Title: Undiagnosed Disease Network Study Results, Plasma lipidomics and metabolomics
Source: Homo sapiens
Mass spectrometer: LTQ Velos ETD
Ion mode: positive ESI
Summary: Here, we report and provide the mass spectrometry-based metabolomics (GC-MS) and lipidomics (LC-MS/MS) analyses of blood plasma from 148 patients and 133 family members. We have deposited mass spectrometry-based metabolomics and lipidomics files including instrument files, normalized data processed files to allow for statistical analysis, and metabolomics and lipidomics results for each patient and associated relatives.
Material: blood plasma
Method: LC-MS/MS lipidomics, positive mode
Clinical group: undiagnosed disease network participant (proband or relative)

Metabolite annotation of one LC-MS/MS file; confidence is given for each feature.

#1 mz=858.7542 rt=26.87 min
(95.0854 18.0) (C7H11+)
(109.1012 12.5) (C8H13+)
(121.1013 7.8) (C9H13+)
(123.1169 9.4) (C9H15+)
(135.1170 6.4) (C10H15+)
(137.1327 5.7) (C10H17+)
(149.1326 4.7) (C11H17+)
(225.2218 6.9) (C15H29O+)
(245.2266 4.6) (C18H29+)
(263.2373 15.6) (C18H31O+)
(559.4722 6.4) (C36H63O4+)
(561.4885 100.0) (C36H65O4+)
(562.4919 10.5)
(563.5035 6.4) (C36H67O4+)
(573.4875 6.3) (C37H65O4+)
(587.5037 5.8) (C38H67O4+)
(599.5042 47.2) (C39H67O4+)
(600.5083 5.8)
Annotation: Level 3: TG 51:4 | C54H96O6 | [M+NH4]+. Only the total of carbons and double bonds is known.

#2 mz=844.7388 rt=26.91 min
(95.0853 54.4) (C7H11+)
(109.1012 35.7) (C8H13+)
(121.1013 25.7) (C9H13+)
(123.1169 24.7) (C9H15+)
(203.1797 25.1) (C15H23+)
(239.2373 22.3) (C16H31O+)
(285.2425 25.6) (C17H33O3+)
(313.2740 52.0) (C19H37O3+)
(523.4725 100.0) (C33H63O4+)
(545.4570 38.8) (C35H61O4+)
(547.4728 34.8) (C35H63O4+)
(549.4880 32.3) (C35H65O4+)
(551.5042 33.1) (C35H67O4+)
(571.4727 88.3) (C37H63O4+)
(573.4885 25.7) (C37H65O4+)
(575.5036 34.3) (C37H67O4+)
(577.5192 65.6) (C37H69O4+)
(599.5040 26.2) (C39H67O4+)
Annotation: triacylglycerol; TG 50:4; C53H94O6; [M+NH4]+.

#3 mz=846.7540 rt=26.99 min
(95.0854 22.6) (C7H11+)
(97.1010 7.3) (C7H13+)
(107.0854 5.0) (C8H11+)
(109.1011 13.7) (C8H13+)
(121.1012 12.3) (C9H13+)
(123.1169 12.3) (C9H15+)
(135.1169 15.4) (C10H15+)
(137.1326 6.9) (C10H17+)
(149.1326 8.2) (C11H17+)
(211.2058 6.2) (C14H27O+)
(237.2214 9.4) (C16H29O+)
(263.2371 13.3) (C18H31O+)
(265.2528 10.2) (C18H33O+)
(547.4730 60.8) (C35H63O4+)
(549.4877 100.0) (C35H65O4+)
(573.4879 43.6) (C37H65O4+)
(575.5037 64.5) (C37H67O4+)
(601.5195 50.7) (C39H69O4+)
Annotation: Level 3: TG 50:3 | C53H96O6 | [M+NH4]+.

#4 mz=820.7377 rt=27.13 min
(95.0853 23.5) (C7H11+)
(97.1009 8.1) (C7H13+)
(109.1011 18.1) (C8H13+)
(123.1168 15.1) (C9H15+)
(135.1169 5.8) (C10H15+)
(137.1327 7.2) (C10H17+)
(149.1327 5.7) (C11H17+)
(211.2057 14.4) (C14H27O+)
(239.2372 11.5) (C16H31O+)
(263.2368 11.2) (C18H31O+)
(313.2737 6.9) (C19H37O3+)
(521.4567 31.7) (C33H61O4+)
(523.4723 100.0) (C33H63O4+)
(547.4725 95.9) (C35H63O4+)
(549.4879 22.6) (C35H65O4+)
(575.5034 81.5) (C37H67O4+)
(577.5190 12.2) (C37H69O4+)
(603.5357 8.8) (C39H71O4+)
Annotation: Level 3: TG 48:2 | C51H94O6 | [M+NH4]+.

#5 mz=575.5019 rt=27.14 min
(93.0697 13.0) (C7H9+)
(95.0853 71.3) (C7H11+)
(97.1010 16.7) (C7H13+)
(107.0854 12.2) (C8H11+)
(109.1012 47.0) (C8H13+)
(121.1012 20.0) (C9H13+)
(123.1169 31.9) (C9H15+)
(133.1013 9.4) (C10H13+)
(135.1169 17.1) (C10H15+)
(137.1326 17.2) (C10H17+)
(147.1170 8.3) (C11H15+)
(149.1326 10.9) (C11H17+)
(161.1327 8.7) (C12H17+)
(163.1483 8.3) (C12H19+)
(175.1484 8.5) (C13H19+)
(239.2372 13.4) (C16H31O+)
(263.2371 25.7) (C18H31O+)
(575.5034 100.0) (C37H67O4+ precursor)
Annotation: Likely formula C37H68O5 ([M+H-H2O]+, ion C37H67O4+).

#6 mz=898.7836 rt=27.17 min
(93.0697 5.7) (C7H9+)
(95.0853 19.2) (C7H11+)
(97.1009 5.6) (C7H13+)
(107.0854 5.2) (C8H11+)
(109.1011 12.9) (C8H13+)
(121.1011 11.6) (C9H13+)
(123.1168 9.2) (C9H15+)
(135.1169 10.5) (C10H15+)
(149.1326 7.1) (C11H17+)
(161.1323 5.3) (C12H17+)
(163.1482 5.2) (C12H19+)
(245.2265 5.3) (C18H29+)
(263.2370 15.5) (C18H31O+)
(265.2526 12.1) (C18H33O+)
(339.2893 6.4) (C21H39O3+)
(599.5039 60.4) (C39H67O4+)
(601.5189 100.0) (C39H69O4+)
(603.5346 9.4) (C39H71O4+)
Annotation: Level 3: TG 54:5 | C57H100O6 | [M+NH4]+.

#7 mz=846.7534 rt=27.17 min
(95.0853 25.7) (C7H11+)
(97.1009 9.5) (C7H13+)
(109.1011 19.9) (C8H13+)
(121.1012 15.4) (C9H13+)
(123.1168 13.9) (C9H15+)
(135.1169 14.3) (C10H15+)
(149.1325 8.1) (C11H17+)
(237.2216 11.4) (C16H29O+)
(239.2371 10.5) (C16H31O+)
(263.2369 13.7) (C18H31O+)
(265.2525 8.6) (C18H33O+)
(313.2742 9.3) (C19H37O3+)
(547.4728 48.2) (C35H63O4+)
(549.4876 100.0) (C35H65O4+)
(551.5037 15.0) (C35H67O4+)
(573.4877 79.6) (C37H65O4+)
(575.5033 64.0) (C37H67O4+)
(601.5193 34.4) (C39H69O4+)
Annotation: Level 3: TG 50:3 | C53H96O6 | [M+NH4]+.

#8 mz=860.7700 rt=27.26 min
(95.0853 29.8) (C7H11+)
(97.1012 13.1) (C7H13+)
(109.1011 28.3) (C8H13+)
(121.1013 11.3) (C9H13+)
(123.1164 17.3) (C9H15+)
(137.1320 7.9) (C10H17+)
(149.1328 16.1) (C11H17+)
(263.2373 14.4) (C18H31O+)
(265.2533 11.3) (C18H33O+)
(454.1885 7.9)
(561.4872 68.3) (C36H65O4+)
(562.5004 8.4)
(563.5035 100.0) (C36H67O4+)
(564.4984 8.4) (C35H66NO4+)
(575.5027 40.1) (C37H67O4+)
(587.5018 23.7) (C38H67O4+)
(589.5161 13.1)
(601.5194 62.5) (C39H69O4+)
Annotation: Lipid: TG 51:3 (C54H98O6, [M+NH4]+). Only the total of carbons and double bonds is known.

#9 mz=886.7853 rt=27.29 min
(95.0853 22.4) (C7H11+)
(97.1010 7.8) (C7H13+)
(107.0854 5.5) (C8H11+)
(109.1012 15.5) (C8H13+)
(121.1012 12.9) (C9H13+)
(123.1169 9.8) (C9H15+)
(135.1170 12.4) (C10H15+)
(137.1327 6.1) (C10H17+)
(149.1326 7.7) (C11H17+)
(251.2372 9.0) (C17H31O+)
(263.2372 15.5) (C18H31O+)
(265.2526 9.4) (C18H33O+)
(587.5037 52.2) (C38H67O4+)
(588.5078 5.8)
(589.5198 100.0) (C38H69O4+)
(590.5223 10.1)
(599.5039 25.1) (C39H67O4+)
(601.5192 52.2) (C39H69O4+)
Annotation: [M+NH4]+ of TG 53:4, C56H100O6 (rule-based lipid annotation).

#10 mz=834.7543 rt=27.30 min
(95.0853 27.9) (C7H11+)
(97.1010 9.4) (C7H13+)
(109.1011 18.2) (C8H13+)
(121.1011 7.2) (C9H13+)
(123.1169 14.5) (C9H15+)
(135.1168 7.8) (C10H15+)
(137.1327 8.4) (C10H17+)
(225.2216 11.0) (C15H29O+)
(239.2372 11.0) (C16H31O+)
(263.2372 10.4) (C18H31O+)
(535.4720 42.0) (C34H63O4+)
(537.4882 100.0) (C34H65O4+)
(547.4725 10.3) (C35H63O4+)
(549.4877 17.8) (C35H65O4+)
(561.4880 87.6) (C36H65O4+)
(563.5039 32.1) (C36H67O4+)
(575.5034 90.5) (C37H67O4+)
(589.5197 15.7) (C38H69O4+)
Annotation: Level 3: TG 49:2 | C52H96O6 | [M+NH4]+.

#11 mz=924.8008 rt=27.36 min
(95.0853 79.8) (C7H11+)
(109.1012 49.5) (C8H13+)
(119.0855 35.3) (C9H11+)
(121.1013 49.3) (C9H13+)
(131.0857 41.1) (C10H11+)
(135.1170 43.4) (C10H15+)
(201.1640 31.9) (C15H21+)
(265.2527 40.1) (C18H33O+)
(313.2522 57.0) (C22H33O+)
(339.2892 52.2) (C21H39O3+)
(577.5198 100.0) (C37H69O4+)
(578.5230 80.2)
(603.5348 45.3) (C39H71O4+)
(604.5394 37.7)
(625.5194 76.7) (C41H69O4+)
(626.5239 77.1)
(651.5341 59.6) (C43H71O4+)
(652.5385 67.8)
Annotation: triacylglycerol; TG 56:6; C59H102O6; [M+NH4]+.

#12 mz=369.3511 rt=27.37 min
(95.0854 8.1) (C7H11+)
(109.1012 10.9) (C8H13+)
(123.1170 6.3) (C9H15+)
(135.1170 16.1) (C10H15+)
(147.1171 22.7) (C11H15+)
(149.1327 8.5) (C11H17+)
(161.1328 21.7) (C12H17+)
(175.1484 10.1) (C13H19+ (loss of C14H26))
(189.1640 6.5) (C14H21+ (loss of C13H24))
(203.1798 6.3) (C15H23+ (loss of C12H22))
(215.1799 8.2) (C16H23+ (loss of C11H22))
(229.1954 4.9) (C17H25+ (loss of C10H20))
(233.2267 5.5) (C17H29+ (loss of C10H16))
(243.2110 8.3) (C18H27+ (loss of C9H18))
(257.2268 6.3) (C19H29+ (loss of C8H16))
(259.2423 8.3) (C19H31+ (loss of C8H14))
(287.2738 6.0) (C21H35+ (loss of C6H10))
(369.3520 100.0) (C27H45+ precursor)
Annotation: Ion formula C27H45+; adduct and structure open. Likely class: Steroids and steroid derivatives.

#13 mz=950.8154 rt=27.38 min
(91.0540 23.3) (C7H7+)
(93.0698 21.9) (C7H9+)
(95.0854 45.7) (C7H11+)
(109.1012 31.7) (C8H13+)
(119.0856 22.0) (C9H11+)
(121.1013 35.3) (C9H13+)
(131.0858 28.1) (C10H11+)
(135.1171 31.8) (C10H15+)
(145.1015 19.0) (C11H13+)
(201.1643 18.3) (C15H21+)
(265.2529 32.2) (C18H33O+)
(313.2529 19.0) (C22H33O+)
(339.2896 22.1) (C21H39O3+)
(601.5202 19.5) (C39H69O4+)
(603.5355 79.1) (C39H71O4+)
(651.5356 100.0) (C43H71O4+)
(652.5392 19.7)
(653.5524 22.9) (C43H73O4+)
Annotation: [M+NH4]+ of TG 58:7, C61H104O6 (rule-based lipid annotation). Only the total of carbons and double bonds is known.

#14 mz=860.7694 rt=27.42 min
(95.0853 27.8) (C7H11+)
(97.1010 9.1) (C7H13+)
(109.1011 21.8) (C8H13+)
(121.1012 16.4) (C9H13+)
(123.1169 14.6) (C9H15+)
(135.1170 15.7) (C10H15+)
(149.1327 7.8) (C11H17+)
(263.2370 14.4) (C18H31O+)
(265.2527 16.2) (C18H33O+)
(339.2891 17.9) (C21H39O3+)
(561.4883 79.8) (C36H65O4+)
(563.5038 100.0) (C36H67O4+)
(573.4870 10.8) (C37H65O4+)
(575.5037 34.9) (C37H67O4+)
(587.5037 40.1) (C38H67O4+)
(589.5197 12.4) (C38H69O4+)
(601.5192 61.3) (C39H69O4+)
(603.5344 21.8) (C39H71O4+)
Annotation: [M+NH4]+ of TG 51:3, C54H98O6 (rule-based lipid annotation).

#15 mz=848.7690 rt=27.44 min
(95.0854 12.5) (C7H11+)
(97.1010 6.8) (C7H13+)
(109.1012 10.7) (C8H13+)
(111.1167 3.4)
(121.1012 8.9) (C9H13+)
(123.1169 7.0) (C9H15+)
(135.1170 8.6) (C10H15+)
(137.1326 4.2) (C10H17+)
(149.1327 4.5) (C11H17+)
(211.2060 3.1)
(237.2216 8.0) (C16H29O+)
(239.2376 5.2) (C16H31O+)
(247.2422 4.6) (C18H31+)
(265.2527 14.7) (C18H33O+)
(549.4880 100.0) (C35H65O4+)
(575.5038 54.1) (C37H67O4+)
(577.5192 44.8) (C37H69O4+)
(603.5350 26.3) (C39H71O4+)
Annotation: triacylglycerol; TG 50:2; C53H98O6; [M+NH4]+.

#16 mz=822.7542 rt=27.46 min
(95.0854 13.6) (C7H11+)
(97.1010 5.3) (C7H13+)
(109.1011 11.3) (C8H13+)
(111.1167 4.6) (C8H15+)
(121.1011 4.2) (C9H13+)
(123.1169 8.4) (C9H15+)
(135.1169 4.2) (C10H15+)
(137.1326 4.1) (C10H17+)
(211.2061 10.3) (C14H27O+)
(239.2374 9.2) (C16H31O+)
(247.2423 3.5)
(265.2524 10.9) (C18H33O+)
(523.4728 82.0) (C33H63O4+)
(549.4880 100.0) (C35H65O4+)
(551.5042 15.4) (C35H67O4+)
(577.5196 67.1) (C37H69O4+)
Annotation: triacylglycerol; TG 48:1; C51H96O6; [M+NH4]+. Only the total of carbons and double bonds is known.

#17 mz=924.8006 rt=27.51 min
(91.0540 25.1) (C7H7+)
(95.0853 38.5) (C7H11+)
(105.0697 21.7) (C8H9+)
(109.1012 25.4) (C8H13+)
(119.0855 31.0) (C9H11+)
(121.1012 24.8) (C9H13+)
(131.0857 22.7) (C10H11+)
(133.1012 27.5) (C10H13+)
(135.1169 20.8) (C10H15+)
(203.1796 34.9) (C15H23+)
(339.2895 28.3) (C21H39O3+)
(341.3052 32.0) (C21H41O3+)
(577.5195 46.8) (C37H69O4+)
(603.5349 100.0) (C39H71O4+)
(605.5505 20.0) (C39H73O4+)
(623.5045 20.9) (C41H67O4+)
(625.5189 38.6) (C41H69O4+)
(651.5348 21.4) (C43H71O4+)
Annotation: triacylglycerol; TG 56:6; C59H102O6; [M+NH4]+.

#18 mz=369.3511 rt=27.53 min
(95.0853 7.6) (C7H11+)
(109.1011 10.6) (C8H13+)
(123.1169 4.9) (C9H15+)
(135.1170 16.4) (C10H15+)
(147.1170 22.0) (C11H15+)
(149.1326 7.7) (C11H17+)
(161.1326 20.5) (C12H17+)
(175.1483 9.3) (C13H19+ (loss of C14H26))
(189.1640 6.6) (C14H21+ (loss of C13H24))
(203.1797 5.6) (C15H23+ (loss of C12H22))
(215.1798 7.8) (C16H23+ (loss of C11H22))
(233.2266 6.0) (C17H29+ (loss of C10H16))
(243.2109 8.3) (C18H27+ (loss of C9H18))
(257.2266 5.2) (C19H29+ (loss of C8H16))
(259.2423 8.2) (C19H31+ (loss of C8H14))
(273.2578 4.7) (C20H33+ (loss of C7H12))
(287.2736 5.3) (C21H35+ (loss of C6H10))
(369.3518 100.0) (C27H45+ precursor)
Annotation: Ion formula C27H45+; adduct and structure open.

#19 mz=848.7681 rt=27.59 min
(95.0853 14.6) (C7H11+)
(97.1011 4.6) (C7H13+)
(109.1011 10.5) (C8H13+)
(121.1012 3.9)
(123.1169 7.4) (C9H15+)
(135.1169 4.9) (C10H15+)
(137.1326 4.8) (C10H17+)
(239.2373 11.2) (C16H31O+)
(263.2372 5.9) (C18H31O+)
(265.2528 4.8) (C18H33O+)
(313.2744 5.0) (C19H37O3+)
(549.4882 34.5) (C35H65O4+)
(551.5042 52.5) (C35H67O4+)
(575.5036 100.0) (C37H67O4+)
(577.5186 18.2) (C37H69O4+)
(603.5347 7.8) (C39H71O4+)
Annotation: Level 3: TG 50:2 | C53H98O6 | [M+NH4]+.

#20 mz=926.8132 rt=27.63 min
(93.0698 11.8) (C7H9+)
(95.0854 29.9) (C7H11+)
(107.0856 10.9) (C8H11+)
(109.1012 21.4) (C8H13+)
(121.1013 23.2) (C9H13+)
(123.1170 12.3) (C9H15+)
(135.1171 19.1) (C10H15+)
(149.1328 12.2) (C11H17+)
(163.1485 11.1) (C12H19+)
(265.2529 25.2) (C18H33O+)
(289.2531 12.6) (C20H33O+)
(339.2897 13.1) (C21H39O3+)
(599.5049 11.9) (C39H67O4+)
(601.5201 27.4) (C39H69O4+)
(603.5354 60.4) (C39H71O4+)
(627.5353 100.0) (C41H71O4+)
(628.5409 12.1)
(629.5513 47.5) (C41H73O4+)
Annotation: Lipid: TG 56:5 (C59H104O6, [M+NH4]+).

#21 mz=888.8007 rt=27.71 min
(95.0853 18.8) (C7H11+)
(97.1010 7.5) (C7H13+)
(109.1012 13.7) (C8H13+)
(111.1168 4.6) (C8H15+)
(121.1012 10.0) (C9H13+)
(123.1169 7.8) (C9H15+)
(135.1170 10.9) (C10H15+)
(137.1327 4.8) (C10H17+)
(149.1325 6.4) (C11H17+)
(247.2422 5.2) (C18H31+)
(263.2372 8.3) (C18H31O+)
(265.2527 17.3) (C18H33O+)
(339.2895 5.6) (C21H39O3+)
(589.5199 100.0) (C38H69O4+)
(590.5215 4.9)
(591.5356 58.4) (C38H71O4+)
(601.5194 50.6) (C39H69O4+)
(603.5347 29.3) (C39H71O4+)
Annotation: [M+NH4]+ of TG 53:3, C56H102O6 (rule-based lipid annotation).

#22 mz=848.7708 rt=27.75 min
(95.0853 21.7) (C7H11+)
(97.1010 7.3) (C7H13+)
(109.1012 14.3) (C8H13+)
(121.1013 7.7) (C9H13+)
(123.1169 10.7) (C9H15+)
(135.1169 8.0) (C10H15+)
(137.1328 5.8) (C10H17+)
(149.1328 4.1) (C11H17+)
(237.2219 4.5) (C16H29O+)
(239.2372 12.9) (C16H31O+)
(263.2370 6.2) (C18H31O+)
(265.2528 6.4) (C18H33O+)
(313.2739 10.8) (C19H37O3+)
(549.4880 39.2) (C35H65O4+)
(551.5041 57.5) (C35H67O4+)
(575.5035 100.0) (C37H67O4+)
(577.5192 30.8) (C37H69O4+)
(603.5348 7.7) (C39H71O4+)
Annotation: triacylglycerol; TG 50:2; C53H98O6; [M+NH4]+.

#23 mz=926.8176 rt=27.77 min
(93.0697 22.1) (C7H9+)
(95.0854 48.7) (C7H11+)
(97.1010 18.1) (C7H13+)
(107.0855 18.1) (C8H11+)
(109.1012 32.0) (C8H13+)
(119.0855 18.2) (C9H11+)
(121.1012 39.2) (C9H13+)
(123.1169 19.2) (C9H15+)
(135.1170 35.4) (C10H15+)
(203.1796 18.4) (C15H23+)
(265.2527 37.3) (C18H33O+)
(339.2894 54.4) (C21H39O3+)
(577.5193 82.7) (C37H69O4+)
(603.5349 100.0) (C39H71O4+)
(625.5188 22.5) (C41H69O4+)
(627.5349 97.8) (C41H71O4+)
(629.5507 23.1) (C41H73O4+)
(653.5510 55.8) (C43H73O4+)
Annotation: [M+NH4]+ of TG 56:5, C59H104O6 (rule-based lipid annotation).

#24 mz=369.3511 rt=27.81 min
(95.0854 4.8) (C7H11+)
(109.1011 6.1) (C8H13+)
(123.1169 4.1) (C9H15+)
(135.1170 10.4) (C10H15+)
(147.1171 14.2) (C11H15+)
(149.1326 6.0) (C11H17+)
(161.1327 14.3) (C12H17+)
(175.1483 6.8) (C13H19+ (loss of C14H26))
(189.1640 4.6) (C14H21+ (loss of C13H24))
(203.1796 4.3) (C15H23+ (loss of C12H22))
(215.1797 5.4) (C16H23+ (loss of C11H22))
(233.2265 4.1) (C17H29+ (loss of C10H16))
(243.2108 5.9) (C18H27+ (loss of C9H18))
(257.2266 4.5) (C19H29+ (loss of C8H16))
(259.2423 6.1) (C19H31+ (loss of C8H14))
(273.2579 3.3) (C20H33+ (loss of C7H12))
(287.2737 4.4) (C21H35+ (loss of C6H10))
(369.3518 100.0) (C27H45+ precursor)
Annotation: Ion formula C27H45+; adduct and structure open.

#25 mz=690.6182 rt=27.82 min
(252.2754 39.7)
(267.8221 46.0)
(369.3531 100.0) (C27H45+)
(431.2537 44.0)
(464.5521 49.6)
(607.3384 42.5)
Annotation: [M+NH4]+ of CE 20:4, C47H76O2 (rule-based lipid annotation).

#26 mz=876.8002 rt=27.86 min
(95.0855 8.5) (C7H11+)
(97.1004 3.4)
(97.9703 3.3)
(102.8650 3.2)
(109.1015 5.1) (C8H13+)
(123.1168 4.5) (C9H15+)
(182.7816 3.4)
(239.2399 4.1)
(247.2428 7.4) (C18H31+)
(265.2535 18.1) (C18H33O+)
(267.7283 3.3)
(439.4902 3.2)
(577.5190 100.0) (C37H69O4+)
(603.5361 56.3) (C39H71O4+)
(625.8853 3.8)
(688.5161 3.2)
Annotation: Level 3: TG 52:2 | C55H102O6 | [M+NH4]+.

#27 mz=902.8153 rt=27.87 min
(95.0857 4.3) (C7H11+)
(109.1006 4.3) (C8H13+)
(121.1005 5.5) (C9H13+)
(135.1168 5.3) (C10H15+)
(241.7445 3.4)
(247.2423 5.4) (C18H31+)
(265.2529 16.7) (C18H33O+)
(302.2208 3.3)
(333.0086 3.7)
(339.2861 3.5)
(448.9152 3.2)
(465.0739 3.6)
(588.6283 3.8)
(597.4229 4.3)
(603.5344 100.0) (C39H71O4+)
(632.8826 3.2)
(640.8984 3.5)
(686.5349 3.5)
Annotation: Lipid: TG 54:3 (C57H104O6, [M+NH4]+).

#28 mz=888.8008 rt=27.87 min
(95.0853 23.5) (C7H11+)
(97.1011 10.6) (C7H13+)
(109.1011 18.7) (C8H13+)
(121.1012 12.8) (C9H13+)
(123.1169 11.0) (C9H15+)
(135.1170 12.6) (C10H15+)
(137.1326 6.5) (C10H17+)
(149.1326 8.0) (C11H17+)
(253.2529 6.3) (C17H33O+)
(263.2371 12.0) (C18H31O+)
(265.2527 18.5) (C18H33O+)
(339.2895 7.2) (C21H39O3+)
(575.5036 8.2) (C37H67O4+)
(589.5200 100.0) (C38H69O4+)
(591.5355 91.8) (C38H71O4+)
(601.5193 77.0) (C39H69O4+)
(603.5350 17.2) (C39H71O4+)
(615.5358 10.8) (C40H71O4+)
Annotation: [M+NH4]+ of TG 53:3, C56H102O6 (rule-based lipid annotation).

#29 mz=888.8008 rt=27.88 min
(575.4954 8.4)
(577.4798 4.6)
(587.5143 4.5)
(589.5204 86.8) (C38H69O4+)
(591.5366 78.9) (C38H71O4+)
(601.5085 100.0) (C38H67NO4+•)
(603.5311 23.7)
(615.5113 13.7)
(853.7249 7.9)
(871.1558 9.9)
(871.7994 48.1) (C56H105NO5+•)
Annotation: Ion formula C56H106NO6+; adduct and structure open.
